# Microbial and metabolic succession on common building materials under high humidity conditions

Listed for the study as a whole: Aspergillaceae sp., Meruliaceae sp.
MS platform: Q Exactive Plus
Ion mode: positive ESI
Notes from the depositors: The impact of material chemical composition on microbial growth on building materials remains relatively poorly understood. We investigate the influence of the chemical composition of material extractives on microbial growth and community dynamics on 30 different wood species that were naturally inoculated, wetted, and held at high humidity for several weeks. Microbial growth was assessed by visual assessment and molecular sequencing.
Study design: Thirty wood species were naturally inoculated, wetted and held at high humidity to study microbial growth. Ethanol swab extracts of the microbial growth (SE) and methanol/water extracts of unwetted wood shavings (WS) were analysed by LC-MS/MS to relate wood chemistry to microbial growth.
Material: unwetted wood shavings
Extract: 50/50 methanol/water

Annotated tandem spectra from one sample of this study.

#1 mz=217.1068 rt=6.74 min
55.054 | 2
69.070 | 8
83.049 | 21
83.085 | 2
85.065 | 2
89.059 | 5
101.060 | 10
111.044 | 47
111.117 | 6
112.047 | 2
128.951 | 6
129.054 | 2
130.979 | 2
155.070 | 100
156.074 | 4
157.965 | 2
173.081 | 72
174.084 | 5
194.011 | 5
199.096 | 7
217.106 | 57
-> Main product ions: 173.081 C8H13O4+, 155.070 C8H11O3+, 111.044 C6H7O2+, 101.060 C5H9O2+, 83.049 C5H7O+, 69.070 C5H9+. Ion formula C10H17O5+; adduct and structure open. Confidence 0.99.

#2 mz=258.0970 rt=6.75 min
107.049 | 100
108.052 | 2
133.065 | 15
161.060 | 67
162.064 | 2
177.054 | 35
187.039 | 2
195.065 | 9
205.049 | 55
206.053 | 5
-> Assigned ions: 205.049 C11H9O4+, 177.054 C10H9O3+, 161.060 C10H9O2+, 107.049 C7H7O+. C11H16NO6+; most likely C11H12O6 as [M+NH4]+. No structure assigned. Confidence 0.99.
Possible structures for C11H12O6 [M+NH4]+ (probability): Eucomic acid, O=C(O)CC(O)(Cc1ccc(O)cc1)C(=O)O 33%; other 67%

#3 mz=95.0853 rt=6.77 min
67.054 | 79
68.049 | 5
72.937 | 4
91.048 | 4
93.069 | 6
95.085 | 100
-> Ion formula C7H11+; adduct and structure open. Confidence 0.99.

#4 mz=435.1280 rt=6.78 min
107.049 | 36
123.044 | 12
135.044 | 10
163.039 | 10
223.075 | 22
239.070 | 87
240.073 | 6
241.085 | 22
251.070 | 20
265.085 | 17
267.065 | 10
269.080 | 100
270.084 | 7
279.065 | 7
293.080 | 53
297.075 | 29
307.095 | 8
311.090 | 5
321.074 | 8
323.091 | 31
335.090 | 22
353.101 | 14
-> Ion formula C21H23O10+; adduct and structure open. Confidence 0.99.

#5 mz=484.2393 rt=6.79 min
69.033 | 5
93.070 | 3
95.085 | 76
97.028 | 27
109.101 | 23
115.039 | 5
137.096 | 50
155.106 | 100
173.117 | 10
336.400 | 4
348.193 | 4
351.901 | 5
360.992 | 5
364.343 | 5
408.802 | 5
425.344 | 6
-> Main product ions: 155.106 C9H15O2+, 137.096 C9H13O+, 95.085 C7H11+. C20H38NO12+; most likely C20H34O12 as [M+NH4]+. No structure assigned. Class: Fatty Acyls. Confidence 0.98.

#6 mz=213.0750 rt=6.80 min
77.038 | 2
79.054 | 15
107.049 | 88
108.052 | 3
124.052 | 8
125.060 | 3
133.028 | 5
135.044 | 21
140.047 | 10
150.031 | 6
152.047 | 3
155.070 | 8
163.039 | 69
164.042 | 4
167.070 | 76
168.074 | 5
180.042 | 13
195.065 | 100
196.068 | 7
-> Fragments: 195.065 C10H11O4+, 167.070 C9H11O3+, 163.039 C9H7O3+, 135.044 C8H7O2+, 107.049 C7H7O+, 79.054 C6H7+. C10H13O5+; most likely C10H12O5 as [M+H]+. No structure assigned. Class: Organooxygen compounds. Confidence 0.97.

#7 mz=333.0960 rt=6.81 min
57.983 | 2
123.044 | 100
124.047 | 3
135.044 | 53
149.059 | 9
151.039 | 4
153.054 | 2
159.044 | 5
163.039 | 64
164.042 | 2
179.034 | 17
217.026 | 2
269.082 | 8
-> Assigned ions: 163.039 C9H7O3+, 123.044 C7H7O2+. C17H17O7+; most likely C17H16O7 as [M+H]+. No structure assigned. Confidence 0.84.

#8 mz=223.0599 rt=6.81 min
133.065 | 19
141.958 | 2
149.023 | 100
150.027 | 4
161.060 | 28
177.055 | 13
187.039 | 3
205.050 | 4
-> Main product ions: 161.060 C10H9O2+, 149.023 C8H5O3+. C11H11O5+; most likely C11H10O5 as [M+H]+. No structure assigned. Confidence 0.98.
Possible structures for C11H10O5 [M+H]+ (probability): 2-Succinylbenzoate, O=C(O)CCC(=O)c1ccccc1C(=O)O 28%; other 72%
